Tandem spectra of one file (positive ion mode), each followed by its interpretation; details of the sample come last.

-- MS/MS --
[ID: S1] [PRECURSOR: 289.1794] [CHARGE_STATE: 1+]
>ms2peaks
109.0649 100 <C7H9O+> / 137.0598 41 <C8H9O2+> / 289.1803 38 <precursor> / 233.1173 31 <C14H17O3+ (loss of C4H8)> / 119.0857 24 <C9H11+> / 179.1070 22 <C11H15O2+> / 109.1013 22 <C8H13+> / 95.0492 19 <C6H7O+> / 271.1691 16 <C18H23O2+ (loss of H2O)> / 137.0962 14 <C9H13O+>
151.0756 13 <C9H11O2+> / 81.0702 12 <C6H9+> / 173.0965 10 <C12H13O+> / 215.1073 9 <C14H15O2+ (loss of C4H10O)> / 135.0806 8 <C9H11O+> / 133.1015 8 <C10H13+> / 145.1015 8 <C11H13+> / 95.0856 7 <C7H11+> / 229.1595 7 <C16H21O+ (loss of C2H4O2)> / 147.0809 6 <C10H11O+>
161.0960 6 <C11H13O+> / 187.1117 6 <C13H15O+> / 191.1076 6 <C12H15O2+ (loss of C6H10O)> / 107.0857 6 <C8H11+> / 121.1013 5 <C9H13+> / 135.1165 5 <C10H15+> / 213.1274 5 <C15H17O+ (loss of C3H8O2)> / 189.0909 5 <C12H13O2+>
Assignment: Composition C18H25O3+; not identified further. Retention time: 2.8 min.

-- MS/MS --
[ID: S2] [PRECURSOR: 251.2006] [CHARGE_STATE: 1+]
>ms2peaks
95.0856 100 <C7H11+> / 81.0701 83 <C6H9+> / 109.1013 81 <C8H13+> / 67.0546 71 <C5H7+> / 251.2006 50 <precursor> / 71.0859 32 <C5H11+> / 99.0806 32 <C6H11O+> / 123.1169 32 <C9H15+> / 121.1013 24 <C9H13+> / 93.0700 20 <C7H9+>
135.1169 19 <C10H15+> / 107.0856 19 <C8H11+> / 215.1797 15 <C16H23+ (loss of 2 H2O)> / 79.0545 14 <C6H7+> / 233.1900 14 <C16H25O+ (loss of H2O)> / 147.1169 12 <C11H15+> / 69.0702 12 <C5H9+> / 71.0494 10 <C4H7O+> / 131.0856 10 <C10H11+> / 149.0965 9 <C10H13O+>
83.0857 9 <C6H11+> / 55.0547 9 <C4H7+> / 163.1120 8 <C11H15O+ (loss of C5H12O)> / 133.1015 8 <C10H13+> / 159.1169 8 / 145.1011 8 / 173.1329 8 <C13H17+ (loss of C3H10O2)> / 149.1325 8 <C11H17+>
Assignment: Composition C16H27O2+; not identified further. Likely class: Fatty Acyls. Retention time: 3.1 min.

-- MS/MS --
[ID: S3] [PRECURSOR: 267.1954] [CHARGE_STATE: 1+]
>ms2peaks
249.1851 100 <C16H25O2+ (loss of H2O)> / 175.1119 80 / 267.1934 74 <precursor> / 81.0701 60 <C6H9+> / 121.1013 48 <C9H13+> / 133.1014 46 <C10H13+> / 107.0857 45 <C8H11+> / 93.0699 44 <C7H9+> / 109.1014 43 <C8H13+> / 95.0856 42 <C7H11+>
137.0963 37 <C9H13O+> / 119.0859 34 <C9H11+> / 125.0963 32 <C8H13O+> / 147.1171 32 <C11H15+> / 69.0702 31 <C5H9+> / 79.0545 30 <C6H7+> / 67.0546 29 <C5H7+> / 151.1119 28 <C10H15O+> / 83.0858 25 <C6H11+> / 91.0544 25 <C7H7+>
135.1170 24 <C10H15+> / 231.1745 24 <C16H23O+ (loss of 2 H2O)> / 123.1168 24 <C9H15+> / 123.0808 23 <C8H11O+> / 105.0702 22 <C8H9+> / 218.1309 21 / 55.0547 19 <C4H7+> / 109.0650 18 <C7H9O+>
Assignment: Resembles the [M+H]+ spectrum of 1-methyl-4-(6-methylhept-5-en-2-yl)-2,3-dioxabicyclo[2.2.2]oct-5-ene (CC(C)=CCCC(C)C12C=CC(C)(CC1)OO2, m/z 237.1849); the precursor differs by +CH2O. (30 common, 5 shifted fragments) That gives C16H26O3 ([M+H]+). Treat the relationship as a lead only. Retention time: 3.1 min.

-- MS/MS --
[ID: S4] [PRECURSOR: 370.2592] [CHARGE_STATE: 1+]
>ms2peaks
91.0543 100 <C7H7+> / 131.0856 97 <C10H11+> / 117.0700 86 <C9H9+> / 81.0701 82 <C6H9+> / 133.1012 81 <C10H13+> / 93.0701 78 <C7H9+> / 145.1012 71 <C11H13+> / 95.0857 70 <C7H11+> / 105.0701 70 <C8H9+> / 157.1017 69 <C12H13+>
119.0858 69 <C9H11+> / 183.1174 67 <C14H15+> / 161.0967 67 <C11H13O+> / 107.0856 66 <C8H11+> / 67.0547 60 <C5H7+> / 79.0544 54 <C6H7+> / 143.0856 54 <C11H11+> / 159.1172 54 <C12H15+> / 121.1013 53 <C9H13+> / 201.1275 53 <C14H17O+>
129.0699 50 <C10H9+> / 69.0702 48 <C5H9+> / 135.0804 48 <C9H11O+> / 123.0805 46 <C8H11O+> / 149.0964 43 <C10H13O+> / 299.2003 42 / 97.0650 38 <C6H9O+> / 169.1016 38 <C13H13+>
Assignment: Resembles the [M+NH4]+ spectrum of 7-hydroxy-1,4a-dimethyl-9-oxo-7-propan-2-yl-2,3,4,4b,5,6,10,10a-octahydrophenanthrene-1-carboxylic acid (CC(C)C1(O)C=C2C(=O)CC3C(C)(C(=O)O)CCCC3(C)C2CC1, m/z 352.2482); the precursor differs by +H2O. (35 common, 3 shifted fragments) Ion formula C20H36NO5+. The formula is firmer than the structure. Retention time: 3.1 min.

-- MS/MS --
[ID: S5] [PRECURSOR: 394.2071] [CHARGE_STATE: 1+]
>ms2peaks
69.0339 100 <C4H5O+> / 83.0494 36 <C5H7O+> / 87.0442 34 <C4H7O2+> / 101.0598 27 <C5H9O2+> / 155.0704 18 <C8H11O3+> / 173.0811 17 <C8H13O4+> / 169.0862 15 <C9H13O3+> / 105.0547 11 <C4H9O3+> / 191.0914 8 <C8H15O5+> / 187.0964 8 <C9H15O4+>
362.1900 6 / 81.0701 6 <C6H9+> / 95.0858 6 <C7H11+> / 93.0700 6 <C7H9+> / 55.0549 5 <C4H7+> / 273.1335 5 <C13H21O6+> / 123.0806 4 <C8H11O+> / 121.1012 4 <C9H13+> / 97.0651 4 <C6H9O+> / 67.0546 3
109.1013 3 / 109.0650 3 / 205.1082 3 / 85.0651 2 / 95.0490 2 / 125.0965 2 / 135.0809 2 / 107.0854 2
Assignment: Likely formula C17H28O9 ([M+NH4]+, ion C17H32NO9+). Likely class: Carboxylic acids and derivatives. Retention time: 2.9 min.

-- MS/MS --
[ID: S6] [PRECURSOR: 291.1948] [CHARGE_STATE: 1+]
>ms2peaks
167.1069 100 <C10H15O2+> / 121.1013 22 <C9H13+> / 69.0339 12 <C4H5O+> / 93.0700 11 <C7H9+> / 149.0964 11 <C10H13O+> / 109.0648 10 <C7H9O+> / 81.0701 9 <C6H9+> / 123.1170 9 <C9H15+> / 291.1915 9 / 233.1539 8 <C15H21O2+ (loss of C3H6O)>
273.1846 8 <C18H25O2+ (loss of H2O)> / 107.0855 8 <C8H11+> / 59.0497 7 <C3H7O+> / 95.0858 7 <C7H11+> / 87.0442 7 <C4H7O2+> / 202.1071 7 / 69.0703 6 <C5H9+> / 105.0698 6 <C8H9+> / 119.0854 6 <C9H11+> / 135.0804 5 <C9H11O+>
131.0855 5 <C10H11+> / 102.0916 5 / 145.1013 5 <C11H13+> / 168.1099 5 / 101.0599 5 <C5H9O2+> / 143.0945 4 / 67.0547 4 / 85.0649 4
Assignment: Composition C18H27O3+; not identified further. Retention time: 3.1 min.

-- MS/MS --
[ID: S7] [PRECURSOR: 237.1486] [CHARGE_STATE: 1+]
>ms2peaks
237.1487 100 <precursor> / 159.1171 24 <C12H15+ (loss of C2H6O3)> / 181.0862 13 <C10H13O3+ (loss of C4H8)> / 219.1382 9 <C14H19O2+ (loss of H2O)> / 177.1275 7 <C12H17O+ (loss of C2H4O2)> / 163.0755 6 <C10H11O2+ (loss of C4H10O)> / 137.0598 5 <C8H9O2+> / 121.0649 4 <C8H9O+> / 93.0701 4 <C7H9+> / 109.0648 4 <C7H9O+>
135.0804 3 <C9H11O+> / 131.0857 3 <C10H11+> / 139.0757 3 <C8H11O2+ (loss of C6H10O)> / 99.0442 3 <C5H7O2+> / 81.0701 3 <C6H9+> / 173.1331 3 <C13H17+ (loss of CH2O2 + H2O)> / 119.0857 2 <C9H11+> / 83.0493 2 <C5H7O+> / 107.0854 2 <C8H11+> / 161.0963 2 <C11H13O+ (loss of C3H8O2)>
135.1172 2 <C10H15+> / 153.0912 2 <C9H13O2+ (loss of C5H8O)> / 133.1014 2 <C10H13+> / 121.1012 2 <C9H13+> / 191.1425 2 <C13H19O+ (loss of CH2O2)> / 85.0286 2 <C4H5O2+> / 144.0937 2 / 151.0756 2 <C9H11O2+ (loss of C5H10O)>
Assignment: Likely formula C14H20O3 ([M+H]+, ion C14H21O3+). Retention time: 2.8 min.

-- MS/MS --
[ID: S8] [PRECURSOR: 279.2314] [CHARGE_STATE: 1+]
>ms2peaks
95.0856 100 <C7H11+> / 279.2316 99 <precursor> / 81.0701 98 <C6H9+> / 67.0546 65 <C5H7+> / 109.1013 63 <C8H13+> / 261.2212 37 <C18H29O+ (loss of H2O)> / 121.1013 33 <C9H13+> / 93.0699 28 <C7H9+> / 107.0856 27 <C8H11+> / 69.0702 27 <C5H9+>
123.1169 26 <C9H15+> / 135.1169 26 <C10H15+> / 147.1168 19 <C11H15+> / 83.0857 18 <C6H11+> / 161.1326 18 <C12H17+> / 119.0857 17 <C9H11+> / 79.0545 17 <C6H7+> / 133.1012 15 <C10H13+> / 243.2109 15 <C18H27+ (loss of 2 H2O)> / 149.1325 14 <C11H17+>
145.1013 14 <C11H13+> / 123.0806 13 <C8H11O+> / 131.0858 13 <C10H11+> / 55.0548 12 <C4H7+> / 91.0543 11 <C7H7+> / 137.1325 11 <C10H17+> / 97.1011 11 <C7H13+> / 105.0699 11 <C8H9+>
Assignment: Composition C18H31O2+; not identified further. Likely class: Fatty Acyls. Retention time: 3.0 min.

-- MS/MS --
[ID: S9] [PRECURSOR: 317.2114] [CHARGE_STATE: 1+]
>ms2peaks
95.0857 100 <C7H11+> / 299.1990 95 <C20H27O2+ (loss of H2O)> / 81.0701 83 <C6H9+> / 317.2123 80 <precursor> / 67.0546 77 <C5H7+> / 93.0700 76 <C7H9+> / 117.0701 63 <C9H9+> / 85.0650 63 <C5H9O+> / 109.1012 63 <C8H13+> / 121.1013 61 <C9H13+>
91.0544 61 <C7H7+> / 131.0857 60 <C10H11+> / 107.0857 60 <C8H11+> / 145.1012 58 <C11H13+> / 143.0859 57 <C11H11+> / 119.0856 56 <C9H11+> / 69.0702 56 <C5H9+> / 97.0651 56 <C6H9O+> / 105.0703 54 <C8H9+> / 133.1015 50 <C10H13+>
157.1013 50 <C12H13+> / 109.0649 44 <C7H9O+> / 135.0803 43 <C9H11O+> / 79.0545 42 <C6H7+> / 183.1166 41 <C14H15+> / 159.1171 38 <C12H15+> / 169.1013 38 <C13H13+> / 99.0806 37 <C6H11O+>
Assignment: Composition C20H29O3+; not identified further. Retention time: 3.1 min.

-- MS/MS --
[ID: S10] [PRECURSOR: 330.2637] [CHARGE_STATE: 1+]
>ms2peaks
130.1229 100 <C7H16NO+> / 198.1491 65 <C11H20NO2+> / 216.1598 46 <C11H22NO3+> / 180.1384 39 <C11H18NO+> / 295.2257 33 <C18H31O3+ (loss of H2O + NH3)> / 144.1384 31 <C8H18NO+> / 81.0700 25 <C6H9+> / 116.1072 22 <C6H14NO+> / 95.0857 22 <C7H11+> / 312.2534 18 <C18H34NO3+ (loss of H2O)>
121.1012 16 <C9H13+> / 330.2675 16 <precursor> / 109.1016 13 <C8H13+> / 67.0546 13 <C5H7+> / 93.0702 12 <C7H9+> / 207.0661 11 / 107.0859 11 <C8H11+> / 69.0702 11 <C5H9+> / 99.0804 11 <C6H11O+> / 105.0700 11 <C8H9+>
95.0493 10 <C6H7O+> / 106.0500 10 <C3H8NO3+> / 91.0544 10 <C7H7+> / 86.0967 9 <C5H12N+> / 119.0859 9 <C9H11+> / 145.1017 9 <C11H13+> / 85.0652 9 <C5H9O+> / 196.1705 9 <C12H22NO+>
Assignment: Composition C18H36NO4+; not identified further. Retention time: 2.9 min.

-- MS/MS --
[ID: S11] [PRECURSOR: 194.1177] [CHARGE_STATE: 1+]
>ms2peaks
194.1178 100 <precursor> / 135.0442 54 <C8H7O2+ (loss of C3H9N)> / 58.0656 17 <C3H8N+> / 107.0492 4 <C7H7O+ (loss of C4H9NO)> / 135.1166 3 <C10H15+ (loss of CHNO2)> / 89.0599 3 / 93.0701 2 <C7H9+> / 121.1014 2 / 136.0477 2 / 133.1014 2
119.0854 2 / 138.0548 2 / 56.9653 2 / 133.0648 2 / 105.0701 1 / 135.0804 1 / 81.0699 1 / 91.0542 1 / 107.0856 1 / 175.1476 1
79.0544 1 / 137.0961 1 / 67.0546 1 / 95.0492 1 / 170.9737 1 / 59.0496 1 / 147.1172 1 / 175.0763 1
Assignment: Composition C11H16NO2+; not identified further. Retention time: 2.9 min.
Possible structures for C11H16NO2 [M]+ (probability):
(4-carboxyphenyl)methyl-trimethylazanium, C[N+](C)(C)Cc1ccc(C(=O)O)cc1, p=30%
something else, p=70%

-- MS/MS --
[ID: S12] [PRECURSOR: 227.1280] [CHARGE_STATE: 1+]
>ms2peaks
195.1018 100 <C11H15O3+ (loss of CH4O)> / 153.0913 79 <C9H13O2+ (loss of C3H6O2)> / 163.1120 74 <C11H15O+ (loss of CH2O2 + H2O)> / 227.1282 74 <precursor> / 135.1170 48 <C10H15+ (loss of C2H4O4)> / 95.0857 27 <C7H11+> / 167.1069 26 <C10H15O2+ (loss of C2H4O2)> / 145.1014 24 <C11H13+ (loss of CH6O4)> / 107.0857 21 <C8H11+> / 93.0700 18 <C7H9+>
121.1014 17 <C9H13+> / 181.1227 17 <C11H17O2+ (loss of CH2O2)> / 81.0701 13 <C6H9+> / 79.0545 12 <C6H7+> / 125.0963 9 <C8H13O+> / 119.0855 8 <C9H11+> / 149.0964 7 <C10H13O+ (loss of C2H6O3)> / 83.0856 7 <C6H11+> / 133.1012 7 <C10H13+ (loss of C2H6O4)> / 139.1122 6 <C9H15O+ (loss of C3H4O3)>
67.0547 6 <C5H7+> / 69.0702 6 <C5H9+> / 109.1014 6 <C8H13+> / 107.0493 5 <C7H7O+> / 209.1173 5 <C12H17O3+ (loss of H2O)> / 97.0649 5 <C6H9O+> / 85.0649 5 <C5H9O+> / 196.1052 5
Assignment: Likely formula C12H18O4 ([M+H]+, ion C12H19O4+). Retention time: 2.8 min.

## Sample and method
Source given for the study: environmental samples
Mass spectrometer: Q Exactive
Preparation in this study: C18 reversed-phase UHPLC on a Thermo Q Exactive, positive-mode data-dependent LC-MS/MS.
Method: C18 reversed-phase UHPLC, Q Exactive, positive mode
Project: EMP 500 Metabolomics
